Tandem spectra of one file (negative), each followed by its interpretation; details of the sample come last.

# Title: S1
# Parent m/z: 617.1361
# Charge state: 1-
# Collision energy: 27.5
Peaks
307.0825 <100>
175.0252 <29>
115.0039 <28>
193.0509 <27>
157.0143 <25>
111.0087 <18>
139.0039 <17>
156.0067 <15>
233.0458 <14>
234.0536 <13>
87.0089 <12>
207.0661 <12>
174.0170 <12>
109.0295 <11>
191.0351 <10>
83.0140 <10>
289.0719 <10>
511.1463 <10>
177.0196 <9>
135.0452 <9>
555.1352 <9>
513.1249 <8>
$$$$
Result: Formula C25H30O18 ([M-H]-), rings plus double bonds: 11. No structure assigned.
Peak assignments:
- 511.1463: C23H27O13-
- 307.0825: C15H15O7-
- 289.0719: C15H13O6-
- 234.0536: C12H10O5-•
- 233.0458: C12H9O5-
- 207.0661: C11H11O4-
- 193.0509: C10H9O4-
- 191.0351: C10H7O4-
- 177.0196: C9H5O4-
- 175.0252: C6H7O6-
- 174.0170: C6H6O6-•
- 157.0143: C6H5O5-
- 156.0067: C6H4O5-•
- 135.0452: C8H7O2-
- 115.0039: C4H3O4-
- 111.0087: C5H3O3-
- 109.0295: C6H5O2-
- 87.0089: C3H3O3-
- 83.0140: C4H3O2-

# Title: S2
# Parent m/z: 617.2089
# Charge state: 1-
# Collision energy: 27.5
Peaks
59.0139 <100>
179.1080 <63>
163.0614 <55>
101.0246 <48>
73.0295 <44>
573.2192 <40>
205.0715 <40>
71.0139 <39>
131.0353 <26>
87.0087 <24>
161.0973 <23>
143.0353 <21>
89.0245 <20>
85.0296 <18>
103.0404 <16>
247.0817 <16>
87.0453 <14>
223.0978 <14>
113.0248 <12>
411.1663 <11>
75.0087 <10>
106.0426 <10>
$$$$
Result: The ion is C27H37O16-.
Peak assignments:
- 573.2192: C26H37O14- (loss of CO2)
- 411.1663: C20H27O9-
- 223.0978: C12H15O4-
- 205.0715: C8H13O6-
- 179.1080: C11H15O2-
- 163.0614: C6H11O5-
- 161.0973: C11H13O-
- 143.0353: C6H7O4-
- 131.0353: C5H7O4-
- 113.0248: C5H5O3-
- 106.0426: C7H6O-•
- 103.0404: C4H7O3-
- 101.0246: C4H5O3-
- 89.0245: C3H5O3-
- 87.0453: C4H7O2-
- 87.0087: C3H3O3-
- 85.0296: C4H5O2-
- 75.0087: C2H3O3-
- 73.0295: C3H5O2-
- 71.0139: C3H3O2-
- 59.0139: C2H3O2-

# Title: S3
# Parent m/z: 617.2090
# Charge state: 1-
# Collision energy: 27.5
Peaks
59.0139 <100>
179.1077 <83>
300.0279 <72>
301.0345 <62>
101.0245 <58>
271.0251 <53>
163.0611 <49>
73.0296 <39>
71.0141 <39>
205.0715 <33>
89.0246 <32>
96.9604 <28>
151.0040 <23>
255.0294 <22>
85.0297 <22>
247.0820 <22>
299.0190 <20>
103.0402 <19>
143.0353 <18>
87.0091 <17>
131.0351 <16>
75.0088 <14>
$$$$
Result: Ion C27H37O16-, likely [M-H]- of C27H38O16; structure open.
Peak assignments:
- 300.0279: C15H8O7-•
- 205.0715: C8H13O6-
- 179.1077: C11H15O2-
- 163.0611: C6H11O5-
- 143.0353: C6H7O4-
- 131.0351: C5H7O4-
- 103.0402: C4H7O3-
- 101.0245: C4H5O3-
- 89.0246: C3H5O3-
- 87.0091: C3H3O3-
- 85.0297: C4H5O2-
- 75.0088: C2H3O3-
- 73.0296: C3H5O2-
- 71.0141: C3H3O2-
- 59.0139: C2H3O2-

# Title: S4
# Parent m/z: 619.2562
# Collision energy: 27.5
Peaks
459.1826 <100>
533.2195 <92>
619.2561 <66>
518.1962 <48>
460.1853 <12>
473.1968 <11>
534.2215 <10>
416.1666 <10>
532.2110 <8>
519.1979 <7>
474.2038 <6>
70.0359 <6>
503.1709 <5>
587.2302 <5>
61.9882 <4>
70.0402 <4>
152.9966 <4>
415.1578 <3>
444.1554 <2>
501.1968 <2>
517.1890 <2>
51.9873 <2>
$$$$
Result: Unassigned.

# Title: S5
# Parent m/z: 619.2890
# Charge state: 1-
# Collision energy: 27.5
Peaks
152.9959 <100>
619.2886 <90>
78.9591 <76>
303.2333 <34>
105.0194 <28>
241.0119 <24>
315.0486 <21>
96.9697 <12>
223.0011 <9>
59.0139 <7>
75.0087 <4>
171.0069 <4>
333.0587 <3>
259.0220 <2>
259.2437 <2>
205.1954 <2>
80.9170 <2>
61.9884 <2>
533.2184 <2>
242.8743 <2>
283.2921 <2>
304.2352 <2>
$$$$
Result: LPI 20:4, C29H49O12P, [M-H]-; lysophosphatidylinositol by its class-specific fragments.
Peak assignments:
- 619.2886: precursor
- 303.2333: C20H31O2-
- 241.0119: C6H10O8P-
- 223.0011: C6H8O7P-
- 171.0069: C3H8O6P-
- 152.9959: C3H6O5P-
- 105.0194: C3H5O4-
- 96.9697: H2O4P-
- 78.9591: O3P-
- 75.0087: C2H3O3-
- 59.0139: C2H3O2-

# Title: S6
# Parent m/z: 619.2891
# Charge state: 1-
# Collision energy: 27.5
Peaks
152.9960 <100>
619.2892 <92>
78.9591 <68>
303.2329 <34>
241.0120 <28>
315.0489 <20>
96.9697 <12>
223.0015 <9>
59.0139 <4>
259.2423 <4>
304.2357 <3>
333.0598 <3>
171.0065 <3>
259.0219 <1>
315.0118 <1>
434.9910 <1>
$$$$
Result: Fragments are those of a lysophosphatidylinositol. Mass fits LPI 20:4, C29H49O12P, as [M-H]-. The chain is known only by its carbons and double bonds.
Peak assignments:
- 619.2892: precursor
- 315.0489: C9H16O10P-
- 241.0120: C6H10O8P-
- 223.0015: C6H8O7P-
- 152.9960: C3H6O5P-
- 96.9697: H2O4P-
- 78.9591: O3P-
- 59.0139: C2H3O2-

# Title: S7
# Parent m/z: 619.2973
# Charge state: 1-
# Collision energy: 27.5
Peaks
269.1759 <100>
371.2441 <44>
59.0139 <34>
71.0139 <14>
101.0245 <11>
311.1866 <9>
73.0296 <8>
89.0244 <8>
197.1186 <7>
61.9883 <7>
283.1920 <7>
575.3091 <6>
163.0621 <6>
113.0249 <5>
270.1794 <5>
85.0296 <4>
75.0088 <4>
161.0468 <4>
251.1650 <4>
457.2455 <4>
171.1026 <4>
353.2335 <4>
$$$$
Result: Ion formula probably C29H47O14-.
Peak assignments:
- 575.3091: C28H47O12- (loss of CO2)
- 457.2455: C23H37O9-
- 371.2441: C20H35O6-
- 311.1866: C17H27O5-
- 283.1920: C16H27O4-
- 269.1759: C15H25O4-
- 197.1186: C11H17O3-
- 163.0621: C6H11O5-
- 161.0468: C6H9O5-
- 113.0249: C5H5O3-
- 101.0245: C4H5O3-
- 89.0244: C3H5O3-
- 85.0296: C4H5O2-
- 75.0088: C2H3O3-
- 73.0296: C3H5O2-
- 71.0139: C3H3O2-
- 59.0139: C2H3O2-

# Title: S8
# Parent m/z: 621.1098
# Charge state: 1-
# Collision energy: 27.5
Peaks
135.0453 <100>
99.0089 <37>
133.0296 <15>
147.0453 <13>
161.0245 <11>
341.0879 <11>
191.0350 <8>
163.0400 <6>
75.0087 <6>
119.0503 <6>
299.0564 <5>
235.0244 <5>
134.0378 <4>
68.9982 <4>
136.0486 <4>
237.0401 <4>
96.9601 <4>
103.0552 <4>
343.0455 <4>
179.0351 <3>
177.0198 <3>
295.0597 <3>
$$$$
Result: Ion C27H25O17-, likely [M-H]- of C27H26O17; structure open.
Peak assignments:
- 341.0879: C15H17O9-
- 299.0564: C16H11O6-
- 191.0350: C10H7O4-
- 163.0400: C9H7O3-
- 161.0245: C9H5O3-
- 147.0453: C9H7O2-
- 135.0453: C8H7O2-
- 133.0296: C8H5O2-
- 119.0503: C8H7O-
- 99.0089: C4H3O3-
- 75.0087: C2H3O3-
- 68.9982: C3HO2-

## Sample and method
Species named by the depositors: Nephrolepis auriculata
Acquired on: Q Exactive
Project: Reference metabolome of Nephrolepis auriculata, several tissues, redundant spectra removed
